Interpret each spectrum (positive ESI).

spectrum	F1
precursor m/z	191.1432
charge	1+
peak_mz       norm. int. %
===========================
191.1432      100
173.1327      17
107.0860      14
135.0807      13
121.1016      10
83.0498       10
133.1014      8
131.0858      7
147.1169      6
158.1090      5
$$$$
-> The ion is C13H19O+. Estimated probability 1.00. Retention time: 585 s.
Peaks:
  83.0498 C5H7O+
  107.0860 C8H11+ loss of C5H8O
  121.1016 C9H13+ loss of C4H6O
  131.0858 C10H11+ loss of C3H8O
  133.1014 C10H13+ loss of C3H6O
  135.0807 C9H11O+ loss of C4H8
  147.1169 C11H15+ loss of C2H4O
  158.1090 C12H14+•
  173.1327 C13H17+ loss of H2O
  191.1432 C13H19O+ (precursor)

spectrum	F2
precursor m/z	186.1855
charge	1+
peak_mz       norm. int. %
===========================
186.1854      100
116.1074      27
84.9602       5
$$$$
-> Ion C11H24NO+, likely [M+H]+ of C11H23NO; structure open. Estimated probability 0.98. Retention time: 585 s.
Peaks:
  116.1074 C6H14NO+ loss of C5H10
  186.1854 C11H24NO+ (precursor)
Structure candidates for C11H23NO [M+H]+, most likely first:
  CCC(C)CNC(=O)C(C)C(C)C (in silico) 20%
  3-methyl-N-(2-methylbutyl)pentanamide, CCC(C)CNC(=O)CC(C)CC 5%
  N-[(2S)-2-methylbutyl]hexanamide, CCCCCC(=O)NCC(C)CC 5%
  N-pentylhexanamide, CCCCCNC(=O)CCCCC 3%
  other 67%

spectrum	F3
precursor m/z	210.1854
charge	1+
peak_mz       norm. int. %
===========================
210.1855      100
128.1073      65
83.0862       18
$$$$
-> Ion C13H24NO+, likely [M+H]+ of C13H23NO; structure open. Estimated probability 0.97. Retention time: 587 s.
Peaks:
  83.0862 C6H11+
  128.1073 C7H14NO+ loss of C6H10
  210.1855 C13H24NO+ (precursor)
Structure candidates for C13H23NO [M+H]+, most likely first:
  N,N-dicyclohexylformamide, O=CN(C1CCCCC1)C1CCCCC1 40%
  N-cyclohexylcyclohexanecarboxamide, O=C(NC1CCCCC1)C1CCCCC1 7%
  other 53%

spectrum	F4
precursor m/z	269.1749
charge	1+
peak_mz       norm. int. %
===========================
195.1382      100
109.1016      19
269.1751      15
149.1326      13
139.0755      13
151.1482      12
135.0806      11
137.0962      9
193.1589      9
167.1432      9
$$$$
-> Ion C15H25O4+, likely [M+H]+ of C15H24O4; structure open. Estimated probability 0.91. Retention time: 587 s.
Peaks:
  109.1016 C8H13+
  135.0806 C9H11O+
  137.0962 C9H13O+
  139.0755 C8H11O2+
  149.1326 C11H17+
  151.1482 C11H19+
  167.1432 C11H19O+
  193.1589 C13H21O+ loss of C2H4O3
  195.1382 C12H19O2+ loss of C3H6O2
  269.1751 C15H25O4+ (precursor)

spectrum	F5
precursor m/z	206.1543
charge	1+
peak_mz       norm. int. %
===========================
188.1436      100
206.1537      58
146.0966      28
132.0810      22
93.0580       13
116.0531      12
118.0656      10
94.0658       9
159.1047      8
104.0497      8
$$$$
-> Ion C13H20NO+, likely [M+H]+ of C13H19NO; structure open. Estimated probability 0.97. Retention time: 591 s.
Peaks:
  93.0580 C6H7N+•
  94.0658 C6H8N+
  104.0497 C7H6N+
  118.0656 C8H8N+ loss of C5H12O
  132.0810 C9H10N+ loss of C4H10O
  146.0966 C10H12N+ loss of C3H8O
  188.1436 C13H18N+ loss of H2O
  206.1537 C13H20NO+ (precursor)

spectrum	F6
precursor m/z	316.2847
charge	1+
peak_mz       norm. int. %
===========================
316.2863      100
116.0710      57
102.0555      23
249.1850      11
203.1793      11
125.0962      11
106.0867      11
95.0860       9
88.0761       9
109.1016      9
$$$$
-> The ion is C18H38NO3+. Estimated probability 0.98. Retention time: 593 s.
Peaks:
  95.0860 C7H11+
  109.1016 C8H13+
  125.0962 C8H13O+
  203.1793 C15H23+
  316.2863 C18H38NO3+ (precursor)

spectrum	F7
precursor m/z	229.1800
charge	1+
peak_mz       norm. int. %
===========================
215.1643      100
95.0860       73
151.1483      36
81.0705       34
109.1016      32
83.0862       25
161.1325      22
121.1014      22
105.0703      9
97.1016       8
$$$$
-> The ion is C13H25O3+. Likely class: Fatty Acyls. Estimated probability 1.00. Retention time: 593 s.
Peaks:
  81.0705 C6H9+
  83.0862 C6H11+
  95.0860 C7H11+
  97.1016 C7H13+
  105.0703 C8H9+
  109.1016 C8H13+
  121.1014 C9H13+
  151.1483 C11H19+ loss of C2H6O3
  161.1325 C12H17+ loss of CH8O3
  215.1643 C12H23O3+ loss of CH2

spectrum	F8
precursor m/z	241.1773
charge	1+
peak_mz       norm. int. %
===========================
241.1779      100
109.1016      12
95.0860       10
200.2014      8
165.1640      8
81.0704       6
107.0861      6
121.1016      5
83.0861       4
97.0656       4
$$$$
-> Ion C12H26NaO3+, likely [M+Na]+ of C12H26O3; structure open. Likely class: Organooxygen compounds. This ion alone may not settle the call. Estimated probability 0.91. Retention time: 594 s.
Peaks:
  81.0704 C6H9+
  83.0861 C6H11+
  95.0860 C7H11+
  97.0656 C6H9O+
  107.0861 C8H11+
  109.1016 C8H13+
  121.1016 C9H13+
  165.1640 C12H21+ loss of H5NaO3
  241.1779 C12H26NaO3+ (precursor)

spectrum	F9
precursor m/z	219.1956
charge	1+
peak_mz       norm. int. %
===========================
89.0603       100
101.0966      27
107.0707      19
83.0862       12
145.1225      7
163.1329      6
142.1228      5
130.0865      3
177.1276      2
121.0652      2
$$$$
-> The ion is C12H27O3+. Likely class: Organooxygen compounds. Estimated probability 1.00. Retention time: 595 s.
Peaks:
  83.0862 C6H11+
  101.0966 C6H13O+
  107.0707 C4H11O3+
  145.1225 C8H17O2+ loss of C4H10O
  163.1329 C8H19O3+ loss of C4H8

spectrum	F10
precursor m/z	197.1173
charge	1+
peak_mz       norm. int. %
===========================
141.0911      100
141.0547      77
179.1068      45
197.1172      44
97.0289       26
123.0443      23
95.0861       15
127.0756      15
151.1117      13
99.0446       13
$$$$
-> The ion is C11H17O3+. Estimated probability 1.00. Retention time: 595 s.
Peaks:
  95.0861 C7H11+
  97.0289 C5H5O2+
  99.0446 C5H7O2+ loss of C6H10O
  123.0443 C7H7O2+ loss of C4H10O
  127.0756 C7H11O2+ loss of C4H6O
  141.0547 C7H9O3+ loss of C4H8
  141.0911 C8H13O2+ loss of C3H4O
  151.1117 C10H15O+ loss of CH2O2
  179.1068 C11H15O2+ loss of H2O
  197.1172 C11H17O3+ (precursor)

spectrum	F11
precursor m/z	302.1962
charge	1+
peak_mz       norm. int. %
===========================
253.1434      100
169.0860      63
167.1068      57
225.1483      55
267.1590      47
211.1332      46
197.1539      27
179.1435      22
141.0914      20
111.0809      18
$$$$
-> The ion is C15H28NO5+. Estimated probability 1.00. Retention time: 598 s.
Peaks:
  111.0809 C7H11O+
  141.0914 C8H13O2+
  167.1068 C10H15O2+
  169.0860 C9H13O3+
  179.1435 C12H19O+
  197.1539 C12H21O2+
  211.1332 C12H19O3+ loss of C3H9NO2
  225.1483 C13H21O3+ loss of C2H7NO2
  253.1434 C14H21O4+ loss of CH7NO
  267.1590 C15H23O4+ loss of H2O + NH3

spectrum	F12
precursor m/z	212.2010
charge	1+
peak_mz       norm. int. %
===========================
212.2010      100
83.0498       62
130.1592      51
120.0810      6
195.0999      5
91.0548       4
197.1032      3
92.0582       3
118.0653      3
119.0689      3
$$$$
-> Ion C13H26NO+, likely [M+H]+ of C13H25NO; structure open. Likely class: Fatty Acyls. Estimated probability 0.99. Retention time: 599 s.
Peaks:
  83.0498 C5H7O+
  91.0548 C7H7+
  130.1592 C8H20N+ loss of C5H6O
  212.2010 C13H26NO+ (precursor)
Structure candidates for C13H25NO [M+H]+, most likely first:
  CCCCCCCCNC(=O)C=C(C)C (in silico) 19%
  N,N-dibutyl-3-methylbut-2-enamide, CCCCN(CCCC)C(=O)C=C(C)C 3%
  other 78%

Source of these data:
Source given for the study: environmental samples
Acquired on: Q Exactive
Study design: Marine dissolved organic matter from surface seawater at a pier was analysed by two-dimensional LC-MS/MS. Fractions from the first-dimension separation and pooled samples were measured, with blanks for background.
Preparation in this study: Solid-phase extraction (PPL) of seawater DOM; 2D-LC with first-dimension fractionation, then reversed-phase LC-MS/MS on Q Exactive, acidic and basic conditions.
This injection: method: acidic mobile phase; setting: surface seawater, pier; material: seawater dissolved organic matter
Data set: 2D-DOM I
MassIVE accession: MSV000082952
